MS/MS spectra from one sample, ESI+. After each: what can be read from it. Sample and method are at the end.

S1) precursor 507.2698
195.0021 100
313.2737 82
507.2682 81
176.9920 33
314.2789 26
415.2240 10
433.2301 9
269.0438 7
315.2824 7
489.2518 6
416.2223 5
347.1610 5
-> [M+Na]+ of LPG 16:0, C22H45O9P. Retention time: 7.1 min.
Peak assignments: 176.9920: C3H7NaO5P+ | 195.0021: C3H9NaO6P+ | 313.2737: C19H37O3+ | 415.2240: C21H36O6P+ loss of CH9NaO3 | 433.2301: C19H39NaO7P+ loss of C3H6O2 | 507.2682: C22H45NaO9P+ precursor

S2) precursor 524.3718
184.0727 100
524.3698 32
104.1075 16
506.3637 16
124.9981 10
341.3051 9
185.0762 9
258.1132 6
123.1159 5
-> [M+H]+ of LPC 18:0, C26H54NO7P (rule-based lipid annotation). Retention time: 7.7 min.
Peak assignments: 104.1075: C5H14NO+ | 123.1159: C9H15+ | 184.0727: C5H15NO4P+ | 341.3051: C21H41O3+ | 524.3698: C26H55NO7P+ precursor

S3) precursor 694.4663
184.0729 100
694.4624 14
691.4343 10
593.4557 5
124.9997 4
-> The ion is C35H69NO10P+. Class: Glycerophospholipids. Retention time: 8.2 min.
Peak assignments: 124.9997: C2H6O4P+ | 184.0729: C5H15NO4P+ | 593.4557: C32H66O7P+ | 694.4624: C35H69NO10P+ precursor

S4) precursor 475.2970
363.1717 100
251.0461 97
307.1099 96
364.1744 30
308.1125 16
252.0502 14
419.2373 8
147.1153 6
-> Ion C28H44O4P+, likely [M+H]+ of C28H43O4P; structure open. Class: Organic phosphoric acids and derivatives. Retention time: 8.3 min.
Peak assignments: 251.0461: C12H12O4P+ | 307.1099: C16H20O4P+ | 363.1717: C20H28O4P+
Chance of each structure for C28H43O4P [M+H]+: bis(2,4-ditert-butylphenyl) hydrogen phosphate, CC(C)(C)c1ccc(OP(=O)(O)Oc2ccc(C(C)(C)C)cc2C(C)(C)C)c(C(C)(C)C)c1, p=0.30 | bis(2,6-ditert-butylphenyl) hydrogen phosphate, CC(C)(C)c1cccc(C(C)(C)C)c1OP(=O)(O)Oc1c(C(C)(C)C)cccc1C(C)(C)C, p=0.07 | CC(C)(C)CC(C)(C)c1ccc(OP(=O)(O)Oc2ccc(C(C)(C)CC(C)(C)C)cc2)cc1, p=0.04 | bis(3,5-ditert-butylphenyl) hydrogen phosphate, CC(C)(C)c1cc(OP(=O)(O)Oc2cc(C(C)(C)C)cc(C(C)(C)C)c2)cc(C(C)(C)C)c1, p=0.03 | none of these, p=0.56

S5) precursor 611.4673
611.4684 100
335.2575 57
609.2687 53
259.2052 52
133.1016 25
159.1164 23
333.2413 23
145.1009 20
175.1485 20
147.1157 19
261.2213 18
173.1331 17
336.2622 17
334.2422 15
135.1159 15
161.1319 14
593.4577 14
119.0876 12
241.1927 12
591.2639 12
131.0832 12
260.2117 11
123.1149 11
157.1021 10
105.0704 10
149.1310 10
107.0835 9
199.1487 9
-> The ion is C39H63O5+. Retention time: 8.5 min.
Peak assignments: 105.0704: C8H9+ | 133.1016: C10H13+ | 135.1159: C10H15+ | 145.1009: C11H13+ | 147.1157: C11H15+ | 159.1164: C12H15+ | 161.1319: C12H17+ | 175.1485: C13H19+ | 199.1487: C15H19+ | 259.2052: C18H27O+ | 260.2117: C18H28O+• | 261.2213: C18H29O+ | 333.2413: C21H33O3+ | 335.2575: C21H35O3+ | 593.4577: C39H61O4+ loss of H2O | 611.4684: C39H63O5+ precursor

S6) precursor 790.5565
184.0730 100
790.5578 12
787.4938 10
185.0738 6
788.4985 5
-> Ion C42H81NO10P+, likely [M+H]+ of C42H80NO10P; structure open. Class: Glycerophospholipids. Retention time: 9.1 min.
Peak assignments: 184.0730: C5H15NO4P+ | 790.5578: C42H81NO10P+ precursor

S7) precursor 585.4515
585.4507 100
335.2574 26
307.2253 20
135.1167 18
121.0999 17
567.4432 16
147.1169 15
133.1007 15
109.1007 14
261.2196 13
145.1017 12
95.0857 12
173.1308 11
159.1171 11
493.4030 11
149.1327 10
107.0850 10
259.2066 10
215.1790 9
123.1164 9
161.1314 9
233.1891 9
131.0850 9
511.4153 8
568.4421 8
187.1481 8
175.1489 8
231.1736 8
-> The ion is C37H61O5+. Class: Glycerolipids. Retention time: 9.2 min.
Peak assignments: 95.0857: C7H11+ | 107.0850: C8H11+ | 109.1007: C8H13+ | 123.1164: C9H15+ | 131.0850: C10H11+ | 133.1007: C10H13+ | 135.1167: C10H15+ | 145.1017: C11H13+ | 147.1169: C11H15+ | 149.1327: C11H17+ | 159.1171: C12H15+ | 161.1314: C12H17+ | 187.1481: C14H19+ | 215.1790: C16H23+ | 231.1736: C16H23O+ | 233.1891: C16H25O+ | 259.2066: C18H27O+ | 261.2196: C18H29O+ | 307.2253: C19H31O3+ | 335.2574: C21H35O3+ | 493.4030: C34H53O2+ loss of C3H8O3 | 511.4153: C34H55O3+ loss of C3H6O2 | 585.4507: C37H61O5+ precursor

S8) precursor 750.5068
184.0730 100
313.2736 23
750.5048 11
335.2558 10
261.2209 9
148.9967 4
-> Level 3: PC 34:6 | C42H72NO8P | [M+H]+. Only the total of carbons and double bonds is known. Retention time: 9.4 min.
Peak assignments: 184.0730: C5H15NO4P+ | 261.2209: C18H29O+ | 313.2736: C19H37O3+ | 335.2558: C21H35O3+

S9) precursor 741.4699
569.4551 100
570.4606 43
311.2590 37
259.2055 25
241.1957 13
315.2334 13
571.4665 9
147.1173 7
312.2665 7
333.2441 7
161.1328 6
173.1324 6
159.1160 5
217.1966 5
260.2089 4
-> Ion C40H70O10P+, likely [M+H]+ of C40H69O10P; structure open. Class: Glycerophospholipids. Retention time: 9.5 min.
Peak assignments: 147.1173: C11H15+ | 159.1160: C12H15+ | 161.1328: C12H17+ | 173.1324: C13H17+ | 241.1957: C18H25+ | 259.2055: C18H27O+ | 311.2590: C19H35O3+

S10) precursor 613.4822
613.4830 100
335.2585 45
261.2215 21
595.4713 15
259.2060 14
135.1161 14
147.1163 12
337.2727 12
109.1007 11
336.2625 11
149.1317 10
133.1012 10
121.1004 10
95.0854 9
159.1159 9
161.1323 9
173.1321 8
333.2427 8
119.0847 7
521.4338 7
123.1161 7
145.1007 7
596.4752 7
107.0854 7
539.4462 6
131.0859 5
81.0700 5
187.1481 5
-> The ion is C39H65O5+. Class: Glycerolipids. Retention time: 9.6 min.
Peak assignments: 81.0700: C6H9+ | 95.0854: C7H11+ | 107.0854: C8H11+ | 109.1007: C8H13+ | 119.0847: C9H11+ | 121.1004: C9H13+ | 123.1161: C9H15+ | 131.0859: C10H11+ | 133.1012: C10H13+ | 135.1161: C10H15+ | 145.1007: C11H13+ | 147.1163: C11H15+ | 149.1317: C11H17+ | 159.1159: C12H15+ | 161.1323: C12H17+ | 173.1321: C13H17+ | 187.1481: C14H19+ | 259.2060: C18H27O+ | 261.2215: C18H29O+ | 333.2427: C21H33O3+ | 335.2585: C21H35O3+ | 337.2727: C21H37O3+ | 521.4338: C36H57O2+ loss of C3H8O3 | 539.4462: C36H59O3+ loss of C3H6O2 | 595.4713: C39H63O4+ loss of H2O | 613.4830: C39H65O5+ precursor

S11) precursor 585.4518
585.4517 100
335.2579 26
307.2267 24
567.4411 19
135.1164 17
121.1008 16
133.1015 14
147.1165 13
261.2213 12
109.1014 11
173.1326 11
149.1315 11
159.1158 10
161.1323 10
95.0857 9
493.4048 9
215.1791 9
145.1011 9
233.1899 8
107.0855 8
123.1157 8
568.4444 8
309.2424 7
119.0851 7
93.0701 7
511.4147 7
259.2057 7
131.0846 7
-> The ion is C37H61O5+. Class: Glycerolipids. Retention time: 9.8 min.
Peak assignments: 93.0701: C7H9+ | 95.0857: C7H11+ | 107.0855: C8H11+ | 109.1014: C8H13+ | 119.0851: C9H11+ | 121.1008: C9H13+ | 123.1157: C9H15+ | 131.0846: C10H11+ | 133.1015: C10H13+ | 135.1164: C10H15+ | 145.1011: C11H13+ | 147.1165: C11H15+ | 149.1315: C11H17+ | 159.1158: C12H15+ | 161.1323: C12H17+ | 173.1326: C13H17+ | 215.1791: C16H23+ | 233.1899: C16H25O+ | 259.2057: C18H27O+ | 261.2213: C18H29O+ | 307.2267: C19H31O3+ | 309.2424: C19H33O3+ | 335.2579: C21H35O3+ | 493.4048: C34H53O2+ loss of C3H8O3 | 511.4147: C34H55O3+ loss of C3H6O2 | 567.4411: C37H59O4+ loss of H2O | 585.4517: C37H61O5+ precursor

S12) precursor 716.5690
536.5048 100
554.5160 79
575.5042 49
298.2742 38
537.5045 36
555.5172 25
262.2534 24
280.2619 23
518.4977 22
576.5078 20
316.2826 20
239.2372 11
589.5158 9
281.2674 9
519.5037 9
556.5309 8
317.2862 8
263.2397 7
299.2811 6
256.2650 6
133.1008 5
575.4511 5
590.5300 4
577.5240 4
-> Ion C40H78NO9+, likely [M+H]+ of C40H77NO9; structure open. Class: Fatty Acyls. Retention time: 9.9 min.
Peak assignments: 133.1008: C10H13+ | 239.2372: C16H31O+ | 262.2534: C18H32N+ | 280.2619: C18H34NO+ | 298.2742: C18H36NO2+ | 316.2826: C18H38NO3+ | 536.5048: C34H66NO3+ | 537.5045: C38H65O+ | 554.5160: C34H68NO4+ | 556.5309: C34H70NO4+ | 575.4511: C32H63O8+ | 575.5042: C37H67O4+ | 589.5158: C38H69O4+

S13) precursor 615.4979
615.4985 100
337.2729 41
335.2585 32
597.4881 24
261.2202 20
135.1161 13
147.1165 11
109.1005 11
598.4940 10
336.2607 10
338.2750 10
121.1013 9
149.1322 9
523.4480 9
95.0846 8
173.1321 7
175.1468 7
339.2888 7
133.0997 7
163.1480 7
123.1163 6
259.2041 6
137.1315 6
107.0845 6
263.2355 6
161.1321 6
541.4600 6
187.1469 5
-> The ion is C39H67O5+. Class: Glycerolipids. Retention time: 9.9 min.
Peak assignments: 95.0846: C7H11+ | 107.0845: C8H11+ | 109.1005: C8H13+ | 121.1013: C9H13+ | 123.1163: C9H15+ | 135.1161: C10H15+ | 137.1315: C10H17+ | 147.1165: C11H15+ | 149.1322: C11H17+ | 161.1321: C12H17+ | 163.1480: C12H19+ | 173.1321: C13H17+ | 175.1468: C13H19+ | 187.1469: C14H19+ | 259.2041: C18H27O+ | 261.2202: C18H29O+ | 263.2355: C18H31O+ | 335.2585: C21H35O3+ | 337.2729: C21H37O3+ | 339.2888: C21H39O3+ | 523.4480: C36H59O2+ loss of C3H8O3 | 541.4600: C36H61O3+ loss of C3H6O2 | 597.4881: C39H65O4+ loss of H2O | 615.4985: C39H67O5+ precursor

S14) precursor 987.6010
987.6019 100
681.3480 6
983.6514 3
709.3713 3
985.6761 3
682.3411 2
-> Not annotated. Retention time: 10.0 min.

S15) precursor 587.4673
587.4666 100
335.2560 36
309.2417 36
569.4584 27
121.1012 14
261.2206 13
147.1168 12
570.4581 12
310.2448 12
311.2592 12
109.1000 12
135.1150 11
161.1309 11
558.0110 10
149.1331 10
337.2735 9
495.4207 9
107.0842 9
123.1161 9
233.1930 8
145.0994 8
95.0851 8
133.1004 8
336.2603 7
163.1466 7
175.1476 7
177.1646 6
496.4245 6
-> The ion is C37H63O5+. Class: Glycerolipids. Retention time: 10.1 min.
Peak assignments: 95.0851: C7H11+ | 109.1000: C8H13+ | 121.1012: C9H13+ | 123.1161: C9H15+ | 133.1004: C10H13+ | 147.1168: C11H15+ | 149.1331: C11H17+ | 175.1476: C13H19+ | 261.2206: C18H29O+ | 309.2417: C19H33O3+ | 311.2592: C19H35O3+ | 335.2560: C21H35O3+ | 337.2735: C21H37O3+ | 495.4207: C34H55O2+ loss of C3H8O3 | 496.4245: C34H56O2+• | 569.4584: C37H61O4+ loss of H2O | 587.4666: C37H63O5+ precursor

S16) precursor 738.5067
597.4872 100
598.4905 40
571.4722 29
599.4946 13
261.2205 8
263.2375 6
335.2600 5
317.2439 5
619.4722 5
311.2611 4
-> Level 3: PE 36:5 | C41H72NO8P | [M+H]+. Sum composition; the individual chains are not resolved. Retention time: 10.1 min.
Peak assignments: 261.2205: C18H29O+ | 263.2375: C18H31O+ | 571.4722: C37H63O4+ | 597.4872: C39H65O4+

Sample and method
Source given for the study: food metagenome
Acquired on: maXis
Preparation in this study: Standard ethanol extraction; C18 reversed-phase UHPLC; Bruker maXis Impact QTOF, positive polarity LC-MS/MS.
This injection: method: C18 RP-UHPLC, positive mode, maXis Impact; extract: ethanol; material: dried parsley
Data set: GFOP - Food - Plate20 fruit/veg
Repository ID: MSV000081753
